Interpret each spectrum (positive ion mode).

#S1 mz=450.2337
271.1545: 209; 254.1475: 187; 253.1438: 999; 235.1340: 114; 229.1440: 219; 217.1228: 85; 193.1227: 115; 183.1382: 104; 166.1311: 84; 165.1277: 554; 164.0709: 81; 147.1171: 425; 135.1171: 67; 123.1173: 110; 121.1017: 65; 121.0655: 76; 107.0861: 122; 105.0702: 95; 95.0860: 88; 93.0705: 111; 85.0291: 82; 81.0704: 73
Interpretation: Likely formula C20H32O10 ([M+NH4]+, ion C20H36NO10+). Observed at 11.2 min.
Peak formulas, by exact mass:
81.0704 = C6H9+
85.0291 = C4H5O2+
93.0705 = C7H9+
95.0860 = C7H11+
105.0702 = C8H9+
107.0861 = C8H11+
121.0655 = C8H9O+
121.1017 = C9H13+
123.1173 = C9H15+
135.1171 = C10H15+
147.1171 = C11H15+
164.0709 = C9H10NO2+
165.1277 = C11H17O+
183.1382 = C11H19O2+
193.1227 = C12H17O2+
217.1228 = C14H17O2+
229.1440 = C12H21O4+
235.1340 = C14H19O3+
253.1438 = C14H21O4+
271.1545 = C14H23O5+

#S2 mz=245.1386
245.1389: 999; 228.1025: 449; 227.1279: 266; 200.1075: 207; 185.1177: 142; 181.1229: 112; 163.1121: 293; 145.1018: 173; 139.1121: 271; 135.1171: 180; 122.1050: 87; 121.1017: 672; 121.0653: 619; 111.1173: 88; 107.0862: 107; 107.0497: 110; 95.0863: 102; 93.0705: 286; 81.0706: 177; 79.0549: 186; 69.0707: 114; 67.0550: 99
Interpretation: Likely formula C12H20O5 ([M+H]+, ion C12H21O5+). Observed at 11.2 min.
Chance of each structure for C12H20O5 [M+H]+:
9% Pandangolide 1a, CC1CCCCCC(O)C(=O)C(O)CC(=O)O1
5% 6-[5-(carboxymethyl)oxolan-2-yl]hexanoic acid, O=C(O)CCCCCC1CCC(CC(=O)O)O1
3% O=C(O)CCCCCCCC1OC(=O)CC1O
83% none of these
Peak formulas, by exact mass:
67.0550 = C5H7+
69.0707 = C5H9+
79.0549 = C6H7+
81.0706 = C6H9+
93.0705 = C7H9+
95.0863 = C7H11+
107.0497 = C7H7O+
107.0862 = C8H11+
111.1173 = C8H15+
121.0653 = C8H9O+
121.1017 = C9H13+
135.1171 = C10H15+
139.1121 = C9H15O+
145.1018 = C11H13+
163.1121 = C11H15O+ loss of CH6O4
181.1229 = C11H17O2+ loss of CH2O2 + H2O
185.1177 = C10H17O3+ loss of C2H4O2
227.1279 = C12H19O4+ loss of H2O
245.1389 = C12H21O5+ precursor

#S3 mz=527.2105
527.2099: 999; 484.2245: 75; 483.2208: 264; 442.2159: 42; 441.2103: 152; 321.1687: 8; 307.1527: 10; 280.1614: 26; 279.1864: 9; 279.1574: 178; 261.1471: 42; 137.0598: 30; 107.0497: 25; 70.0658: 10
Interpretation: Likely formula C23H36O12 ([M+Na]+, ion C23H36NaO12+). Observed at 11.2 min.
Peak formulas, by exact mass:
107.0497 = C7H7O+
137.0598 = C8H9O2+
261.1471 = C14H22NaO3+
279.1574 = C14H24NaO4+
441.2103 = C20H34NaO9+ loss of C3H2O3
483.2208 = C22H36NaO10+ loss of CO2
527.2099 = C23H36NaO12+ precursor

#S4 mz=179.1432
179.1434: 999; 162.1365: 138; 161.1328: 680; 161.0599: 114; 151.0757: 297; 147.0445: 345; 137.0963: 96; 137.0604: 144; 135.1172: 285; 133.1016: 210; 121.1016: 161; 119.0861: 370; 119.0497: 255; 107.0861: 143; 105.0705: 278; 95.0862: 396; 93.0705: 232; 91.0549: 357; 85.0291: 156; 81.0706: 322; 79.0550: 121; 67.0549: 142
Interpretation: Composition C12H19O+; not identified further. Observed at 11.2 min.
Peak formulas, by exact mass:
67.0549 = C5H7+
79.0550 = C6H7+
81.0706 = C6H9+ loss of C6H10O
91.0549 = C7H7+ loss of C5H12O
93.0705 = C7H9+ loss of C5H10O
95.0862 = C7H11+ loss of C5H8O
105.0705 = C8H9+ loss of C4H10O
107.0861 = C8H11+ loss of C4H8O
119.0861 = C9H11+ loss of C3H8O
121.1016 = C9H13+ loss of C3H6O
133.1016 = C10H13+ loss of C2H6O
135.1172 = C10H15+ loss of C2H4O
137.0963 = C9H13O+ loss of C3H6
161.1328 = C12H17+ loss of H2O
179.1434 = C12H19O+ precursor

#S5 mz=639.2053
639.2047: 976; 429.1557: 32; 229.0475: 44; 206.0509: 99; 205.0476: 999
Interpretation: Likely formula C31H36O13 ([M+Na]+, ion C31H36NaO13+). Observed at 11.2 min.
Peak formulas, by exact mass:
205.0476 = C9H10NaO4+
229.0475 = C11H10NaO4+
639.2047 = C31H36NaO13+ precursor

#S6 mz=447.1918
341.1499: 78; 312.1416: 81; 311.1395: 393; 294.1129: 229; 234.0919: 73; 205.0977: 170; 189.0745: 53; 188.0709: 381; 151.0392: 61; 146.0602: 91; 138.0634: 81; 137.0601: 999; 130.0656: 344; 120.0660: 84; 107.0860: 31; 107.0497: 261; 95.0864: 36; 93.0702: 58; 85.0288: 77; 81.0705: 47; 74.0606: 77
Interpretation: Likely formula C26H26N2O5 ([M+H]+, ion C26H27N2O5+). Observed at 11.2 min.
Peak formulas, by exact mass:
74.0606 = C3H8NO+
81.0705 = C6H9+
85.0288 = C4H5O2+
93.0702 = C7H9+
107.0497 = C7H7O+
120.0660 = C4H10NO3+
130.0656 = C9H8N+
137.0601 = C8H9O2+
146.0602 = C9H8NO+
151.0392 = C8H7O3+
188.0709 = C11H10NO2+
205.0977 = C11H13N2O2+
234.0919 = C16H12NO+
294.1129 = C18H16NO3+
311.1395 = C18H19N2O3+

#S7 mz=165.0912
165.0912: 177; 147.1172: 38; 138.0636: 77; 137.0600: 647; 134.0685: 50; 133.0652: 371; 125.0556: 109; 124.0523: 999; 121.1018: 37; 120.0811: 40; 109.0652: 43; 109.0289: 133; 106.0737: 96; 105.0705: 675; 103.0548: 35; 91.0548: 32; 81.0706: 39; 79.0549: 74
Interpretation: Likely formula C10H12O2 ([M+H]+, ion C10H13O2+). Observed at 11.3 min.
Peak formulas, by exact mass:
79.0549 = C6H7+ loss of C4H6O2
105.0705 = C8H9+ loss of C2H4O2
109.0289 = C6H5O2+ loss of C4H8
109.0652 = C7H9O+ loss of C3H4O
124.0523 = C7H8O2+•
133.0652 = C9H9O+ loss of CH4O
137.0600 = C8H9O2+ loss of C2H4
165.0912 = C10H13O2+ precursor

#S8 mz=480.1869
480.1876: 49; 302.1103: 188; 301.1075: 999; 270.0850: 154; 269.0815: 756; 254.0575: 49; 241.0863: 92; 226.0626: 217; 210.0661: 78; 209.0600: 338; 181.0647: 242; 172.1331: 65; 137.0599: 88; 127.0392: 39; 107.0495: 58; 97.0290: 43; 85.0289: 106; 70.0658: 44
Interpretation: Likely formula C23H26O10 ([M+NH4]+, ion C23H30NO10+). Observed at 11.3 min.
Peak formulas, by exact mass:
85.0289 = C4H5O2+
97.0290 = C5H5O2+
107.0495 = C7H7O+
137.0599 = C8H9O2+
172.1331 = C9H18NO2+
181.0647 = C13H9O+
209.0600 = C14H9O2+
226.0626 = C14H10O3+•
241.0863 = C15H13O3+
269.0815 = C16H13O4+
301.1075 = C17H17O5+
480.1876 = C23H30NO10+ precursor

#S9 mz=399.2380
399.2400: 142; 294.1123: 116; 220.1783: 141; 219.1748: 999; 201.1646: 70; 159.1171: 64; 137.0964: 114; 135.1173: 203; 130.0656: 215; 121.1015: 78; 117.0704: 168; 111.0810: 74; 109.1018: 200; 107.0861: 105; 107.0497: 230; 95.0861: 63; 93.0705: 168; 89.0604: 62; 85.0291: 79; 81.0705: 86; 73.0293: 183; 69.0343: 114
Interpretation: Likely formula C21H34O7 ([M+H]+, ion C21H35O7+). Likely class: Prenol lipids. Observed at 11.3 min.
Peak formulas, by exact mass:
69.0343 = C4H5O+
73.0293 = C3H5O2+
81.0705 = C6H9+
85.0291 = C4H5O2+
89.0604 = C4H9O2+
93.0705 = C7H9+
95.0861 = C7H11+
107.0497 = C7H7O+
107.0861 = C8H11+
109.1018 = C8H13+
111.0810 = C7H11O+
117.0704 = C9H9+
121.1015 = C9H13+
135.1173 = C10H15+
137.0964 = C9H13O+
159.1171 = C12H15+
201.1646 = C15H21+
219.1748 = C15H23O+
399.2400 = C21H35O7+ precursor

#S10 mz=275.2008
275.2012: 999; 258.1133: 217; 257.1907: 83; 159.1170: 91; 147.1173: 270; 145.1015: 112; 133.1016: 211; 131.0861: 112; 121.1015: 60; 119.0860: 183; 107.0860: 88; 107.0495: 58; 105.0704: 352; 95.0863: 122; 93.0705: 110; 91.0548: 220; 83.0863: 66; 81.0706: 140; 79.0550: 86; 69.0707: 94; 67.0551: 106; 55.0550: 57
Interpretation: Composition C18H27O2+; not identified further. Likely class: Fatty Acyls. Observed at 11.3 min.
Peak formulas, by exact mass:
55.0550 = C4H7+
67.0551 = C5H7+
69.0707 = C5H9+
79.0550 = C6H7+
81.0706 = C6H9+
83.0863 = C6H11+
91.0548 = C7H7+
93.0705 = C7H9+
95.0863 = C7H11+
105.0704 = C8H9+
107.0495 = C7H7O+
107.0860 = C8H11+
119.0860 = C9H11+
121.1015 = C9H13+
131.0861 = C10H11+
133.1016 = C10H13+
145.1015 = C11H13+
147.1173 = C11H15+
159.1170 = C12H15+
257.1907 = C18H25O+ loss of H2O
275.2012 = C18H27O2+ precursor

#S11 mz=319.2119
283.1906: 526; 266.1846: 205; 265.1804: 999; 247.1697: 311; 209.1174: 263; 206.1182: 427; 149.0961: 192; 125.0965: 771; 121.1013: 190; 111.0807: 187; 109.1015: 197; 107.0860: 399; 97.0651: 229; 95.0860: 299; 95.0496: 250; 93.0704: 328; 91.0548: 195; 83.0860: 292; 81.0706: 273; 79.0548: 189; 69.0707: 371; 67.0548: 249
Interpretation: Likely formula C16H30O6 ([M+H]+, ion C16H31O6+). Observed at 11.3 min.
Peak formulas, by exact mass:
67.0548 = C5H7+
69.0707 = C5H9+
79.0548 = C6H7+
81.0706 = C6H9+
83.0860 = C6H11+
91.0548 = C7H7+
93.0704 = C7H9+
95.0496 = C6H7O+
95.0860 = C7H11+
97.0651 = C6H9O+
107.0860 = C8H11+
109.1015 = C8H13+
111.0807 = C7H11O+
121.1013 = C9H13+
125.0965 = C8H13O+
149.0961 = C10H13O+
247.1697 = C16H23O2+ loss of H8O4
265.1804 = C16H25O3+ loss of 3 H2O

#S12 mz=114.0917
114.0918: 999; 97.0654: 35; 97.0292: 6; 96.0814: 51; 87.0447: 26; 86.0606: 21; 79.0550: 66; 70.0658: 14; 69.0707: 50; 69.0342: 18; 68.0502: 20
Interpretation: Composition C6H12NO+; not identified further. Observed at 11.3 min.
Peak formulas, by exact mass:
68.0502 = C4H6N+ loss of C2H6O
69.0342 = C4H5O+ loss of C2H7N
69.0707 = C5H9+ loss of CH3NO
70.0658 = C4H8N+ loss of C2H4O
79.0550 = C6H7+ loss of H2O + NH3
86.0606 = C4H8NO+ loss of C2H4
96.0814 = C6H10N+ loss of H2O
97.0654 = C6H9O+ loss of NH3
114.0918 = C6H12NO+ precursor

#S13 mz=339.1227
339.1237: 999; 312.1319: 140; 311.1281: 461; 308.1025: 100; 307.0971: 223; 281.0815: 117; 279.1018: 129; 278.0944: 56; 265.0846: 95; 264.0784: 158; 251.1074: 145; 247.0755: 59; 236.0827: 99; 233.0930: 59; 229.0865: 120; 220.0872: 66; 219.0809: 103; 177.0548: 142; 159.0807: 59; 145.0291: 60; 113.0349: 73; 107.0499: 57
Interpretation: Composition C20H19O5+; not identified further. Observed at 11.3 min.
Peak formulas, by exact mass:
107.0499 = C7H7O+
145.0291 = C9H5O2+
159.0807 = C11H11O+
177.0548 = C10H9O3+
219.0809 = C16H11O+
229.0865 = C14H13O3+
247.0755 = C17H11O2+ loss of C3H8O3
251.1074 = C17H15O2+ loss of C3H4O3
264.0784 = C17H12O3+•
278.0944 = C18H14O3+•
279.1018 = C18H15O3+ loss of C2H4O2
281.0815 = C17H13O4+ loss of C3H6O
307.0971 = C19H15O4+ loss of CH4O
311.1281 = C19H19O4+ loss of CO
339.1237 = C20H19O5+ precursor

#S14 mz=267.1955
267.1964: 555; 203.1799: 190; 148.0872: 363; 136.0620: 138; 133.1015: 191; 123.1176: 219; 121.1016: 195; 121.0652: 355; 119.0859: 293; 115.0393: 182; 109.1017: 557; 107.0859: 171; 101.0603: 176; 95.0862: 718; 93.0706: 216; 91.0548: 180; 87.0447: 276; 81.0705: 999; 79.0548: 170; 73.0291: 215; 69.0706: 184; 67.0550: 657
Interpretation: Composition C16H27O3+; not identified further. Observed at 11.3 min.
Peak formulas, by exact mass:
67.0550 = C5H7+
69.0706 = C5H9+
73.0291 = C3H5O2+
79.0548 = C6H7+
81.0705 = C6H9+
87.0447 = C4H7O2+
91.0548 = C7H7+
93.0706 = C7H9+
95.0862 = C7H11+
101.0603 = C5H9O2+
107.0859 = C8H11+
109.1017 = C8H13+
115.0393 = C5H7O3+
119.0859 = C9H11+
121.0652 = C8H9O+
121.1016 = C9H13+
123.1176 = C9H15+
133.1015 = C10H13+
203.1799 = C15H23+ loss of CH2O2 + H2O
267.1964 = C16H27O3+ precursor

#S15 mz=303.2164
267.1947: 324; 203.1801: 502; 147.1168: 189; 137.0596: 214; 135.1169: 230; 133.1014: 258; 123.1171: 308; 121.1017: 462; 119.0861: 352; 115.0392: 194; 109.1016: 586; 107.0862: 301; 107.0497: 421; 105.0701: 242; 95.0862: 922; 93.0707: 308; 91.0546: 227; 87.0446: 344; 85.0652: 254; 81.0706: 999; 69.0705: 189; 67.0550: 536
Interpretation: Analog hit: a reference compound | O=C(O)CCCCCCCCCCC(=O)CCCCC(=O)O | [M+H]+ | delta -12.0000 | -C. That gives C16H30O5 ([M+H]+). The formula is firmer than the structure. Observed at 11.3 min.
Peak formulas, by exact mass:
67.0550 = C5H7+
69.0705 = C5H9+
81.0706 = C6H9+
85.0652 = C5H9O+
91.0546 = C7H7+
93.0707 = C7H9+
95.0862 = C7H11+
105.0701 = C8H9+
107.0862 = C8H11+
109.1016 = C8H13+
119.0861 = C9H11+
121.1017 = C9H13+
123.1171 = C9H15+
133.1014 = C10H13+
135.1169 = C10H15+
147.1168 = C11H15+
203.1801 = C15H23+

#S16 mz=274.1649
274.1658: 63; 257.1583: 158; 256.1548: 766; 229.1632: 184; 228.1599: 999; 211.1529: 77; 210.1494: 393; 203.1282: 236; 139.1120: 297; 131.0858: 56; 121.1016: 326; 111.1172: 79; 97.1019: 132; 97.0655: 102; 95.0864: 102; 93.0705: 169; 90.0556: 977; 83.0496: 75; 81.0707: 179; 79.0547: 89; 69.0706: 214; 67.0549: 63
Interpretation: Likely formula C13H23NO5 ([M+H]+, ion C13H24NO5+). Observed at 11.4 min.
Chance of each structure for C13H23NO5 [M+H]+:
21% 10-(1-carboxyethylamino)-10-oxodecanoic acid, CC(NC(=O)CCCCCCCCC(=O)O)C(=O)O (in silico)
79% none of these
Peak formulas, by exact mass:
67.0549 = C5H7+
69.0706 = C5H9+
79.0547 = C6H7+
81.0707 = C6H9+
83.0496 = C5H7O+
90.0556 = C3H8NO2+
93.0705 = C7H9+
95.0864 = C7H11+
97.0655 = C6H9O+
97.1019 = C7H13+
111.1172 = C8H15+
121.1016 = C9H13+
131.0858 = C10H11+
139.1120 = C9H15O+
203.1282 = C10H19O4+ loss of C3H5NO
210.1494 = C12H20NO2+ loss of CH2O2 + H2O
228.1599 = C12H22NO3+ loss of CH2O2
256.1548 = C13H22NO4+ loss of H2O
274.1658 = C13H24NO5+ precursor

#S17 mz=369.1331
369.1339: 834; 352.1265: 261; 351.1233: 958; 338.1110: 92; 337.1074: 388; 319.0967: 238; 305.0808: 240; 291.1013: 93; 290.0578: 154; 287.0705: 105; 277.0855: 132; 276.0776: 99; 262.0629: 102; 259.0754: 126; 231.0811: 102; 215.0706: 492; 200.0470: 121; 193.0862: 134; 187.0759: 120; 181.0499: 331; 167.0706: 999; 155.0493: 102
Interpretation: Composition C21H21O6+; not identified further. Observed at 11.4 min.
Peak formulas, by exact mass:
155.0493 = C11H7O+
167.0706 = C9H11O3+
181.0499 = C9H9O4+
187.0759 = C12H11O2+
193.0862 = C11H13O3+
200.0470 = C12H8O3+•
215.0706 = C13H11O3+
231.0811 = C17H11O+
262.0629 = C17H10O3+•
287.0705 = C19H11O3+ loss of C2H10O3
290.0578 = C18H10O4+•
351.1233 = C21H19O5+ loss of H2O
369.1339 = C21H21O6+ precursor

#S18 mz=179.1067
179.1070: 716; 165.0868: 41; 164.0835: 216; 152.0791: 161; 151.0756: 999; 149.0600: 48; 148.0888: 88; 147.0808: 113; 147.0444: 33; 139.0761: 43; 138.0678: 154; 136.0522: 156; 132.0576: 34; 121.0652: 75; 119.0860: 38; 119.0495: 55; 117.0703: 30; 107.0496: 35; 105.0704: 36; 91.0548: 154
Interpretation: Likely formula C11H14O2 ([M+H]+, ion C11H15O2+). Likely class: Benzene and substituted derivatives. Observed at 11.4 min.
Chance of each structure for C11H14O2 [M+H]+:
38% Methyl isoeugenol, CC=Cc1ccc(OC)c(OC)c1
62% none of these
Peak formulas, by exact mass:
91.0548 = C7H7+ loss of C4H8O2
119.0495 = C8H7O+ loss of C3H8O
121.0652 = C8H9O+ loss of C3H6O
136.0522 = C8H8O2+•
138.0678 = C8H10O2+•
139.0761 = C8H11O2+ loss of C3H4
147.0808 = C10H11O+ loss of CH4O
149.0600 = C9H9O2+ loss of C2H6
151.0756 = C9H11O2+ loss of C2H4
164.0835 = C10H12O2+•
179.1070 = C11H15O2+ precursor

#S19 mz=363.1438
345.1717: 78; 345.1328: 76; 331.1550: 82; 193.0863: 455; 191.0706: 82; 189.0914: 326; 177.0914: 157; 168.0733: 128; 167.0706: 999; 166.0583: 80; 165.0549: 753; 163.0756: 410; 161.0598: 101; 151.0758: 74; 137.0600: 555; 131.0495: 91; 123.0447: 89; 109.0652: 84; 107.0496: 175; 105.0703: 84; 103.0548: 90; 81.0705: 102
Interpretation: Composition C19H23O7+; not identified further. Observed at 11.4 min.
Peak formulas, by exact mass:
81.0705 = C6H9+
103.0548 = C8H7+
105.0703 = C8H9+
107.0496 = C7H7O+
109.0652 = C7H9O+
123.0447 = C7H7O2+
131.0495 = C9H7O+
137.0600 = C8H9O2+
151.0758 = C9H11O2+
161.0598 = C10H9O2+
163.0756 = C10H11O2+
165.0549 = C9H9O3+
167.0706 = C9H11O3+
177.0914 = C11H13O2+
189.0914 = C12H13O2+
191.0706 = C11H11O3+
193.0863 = C11H13O3+

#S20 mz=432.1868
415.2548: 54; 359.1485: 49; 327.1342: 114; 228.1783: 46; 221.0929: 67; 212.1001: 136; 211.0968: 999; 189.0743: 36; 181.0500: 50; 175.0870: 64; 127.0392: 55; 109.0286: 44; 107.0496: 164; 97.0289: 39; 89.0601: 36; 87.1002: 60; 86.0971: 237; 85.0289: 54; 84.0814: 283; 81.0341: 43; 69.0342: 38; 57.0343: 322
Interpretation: Composition C19H30NO10+; not identified further. Observed at 11.4 min.
Peak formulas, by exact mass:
57.0343 = C3H5O+
81.0341 = C5H5O+
85.0289 = C4H5O2+
107.0496 = C7H7O+
109.0286 = C6H5O2+
127.0392 = C6H7O3+
181.0500 = C9H9O4+
211.0968 = C11H15O4+

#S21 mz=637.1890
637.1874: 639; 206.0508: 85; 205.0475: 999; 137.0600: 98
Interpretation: No confident match or formula. Observed at 11.4 min.

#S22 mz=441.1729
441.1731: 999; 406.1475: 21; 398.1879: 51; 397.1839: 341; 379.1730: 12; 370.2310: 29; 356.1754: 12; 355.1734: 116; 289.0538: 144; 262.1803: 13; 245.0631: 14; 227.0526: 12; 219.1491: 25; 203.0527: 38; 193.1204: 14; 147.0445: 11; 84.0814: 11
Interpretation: Likely formula C19H30O10 ([M+Na]+, ion C19H30NaO10+). Observed at 11.4 min.
Peak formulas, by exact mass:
193.1204 = C10H18NaO2+
203.0527 = C6H12NaO6+
289.0538 = C9H14NaO9+
355.1734 = C16H28NaO7+ loss of C3H2O3
397.1839 = C18H30NaO8+ loss of CO2
441.1731 = C19H30NaO10+ precursor

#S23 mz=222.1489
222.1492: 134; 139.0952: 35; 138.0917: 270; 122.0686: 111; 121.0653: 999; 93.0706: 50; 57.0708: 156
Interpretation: [M+H]+, C13H19NO2, CCCCC(=O)NCCc1ccc(O)cc1, C5:0 Tyramine [level 2]. Observed at 11.4 min.
Peak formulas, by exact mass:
57.0708 = C4H9+ (*CCCC)
93.0706 = C7H9+
121.0653 = C8H9O+ (*CCc1ccc(O)cc1)
138.0917 = C8H12NO+ (*NCCc1ccc(O)cc1)
222.1492 = C13H20NO2+ precursor

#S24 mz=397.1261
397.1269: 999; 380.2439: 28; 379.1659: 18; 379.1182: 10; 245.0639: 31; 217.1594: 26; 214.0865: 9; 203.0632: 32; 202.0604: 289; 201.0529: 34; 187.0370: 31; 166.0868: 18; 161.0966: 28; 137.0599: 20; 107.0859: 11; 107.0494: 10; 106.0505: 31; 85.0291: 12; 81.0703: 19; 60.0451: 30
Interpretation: Likely formula C20H22O7 ([M+Na]+, ion C20H22NaO7+). Observed at 11.4 min.
Chance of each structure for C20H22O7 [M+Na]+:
18% COc1cc(C(=O)C(CO)Oc2ccc(C=CCO)cc2OC)ccc1O (in silico)
4% COc1cc(C2Oc3cc(C=CCO)cc(OC)c3OC2CO)ccc1O
78% none of these
Peak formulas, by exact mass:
81.0703 = C6H9+
137.0599 = C8H9O2+
161.0966 = C11H13O+
187.0370 = C9H8NaO3+
201.0529 = C10H10NaO3+
202.0604 = C10H11NaO3+•
245.0639 = C8H14NaO7+
397.1269 = C20H22NaO7+ precursor

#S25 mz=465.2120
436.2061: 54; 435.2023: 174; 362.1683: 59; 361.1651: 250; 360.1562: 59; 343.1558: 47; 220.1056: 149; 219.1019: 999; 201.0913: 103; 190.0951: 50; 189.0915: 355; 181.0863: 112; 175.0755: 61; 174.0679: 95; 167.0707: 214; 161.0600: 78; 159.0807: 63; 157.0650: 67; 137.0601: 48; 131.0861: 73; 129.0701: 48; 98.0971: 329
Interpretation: Likely formula C24H32O9 ([M+H]+, ion C24H33O9+). Observed at 11.4 min.
Peak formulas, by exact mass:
129.0701 = C10H9+
131.0861 = C10H11+
137.0601 = C8H9O2+
157.0650 = C11H9O+
159.0807 = C11H11O+
161.0600 = C10H9O2+
167.0707 = C9H11O3+
175.0755 = C11H11O2+
181.0863 = C10H13O3+
189.0915 = C12H13O2+
201.0913 = C13H13O2+
219.1019 = C13H15O3+
343.1558 = C20H23O5+
361.1651 = C20H25O6+
435.2023 = C23H31O8+ loss of CH2O

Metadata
Species: Cyrtopodium glutiniferum
Instrument: Q Exactive Plus
Preparation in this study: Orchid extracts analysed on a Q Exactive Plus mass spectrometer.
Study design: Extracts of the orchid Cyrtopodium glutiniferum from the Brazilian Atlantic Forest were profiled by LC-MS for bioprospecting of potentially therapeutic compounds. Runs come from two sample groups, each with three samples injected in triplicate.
Study: Cyrtopodium glutiniferum Atlantic Forest
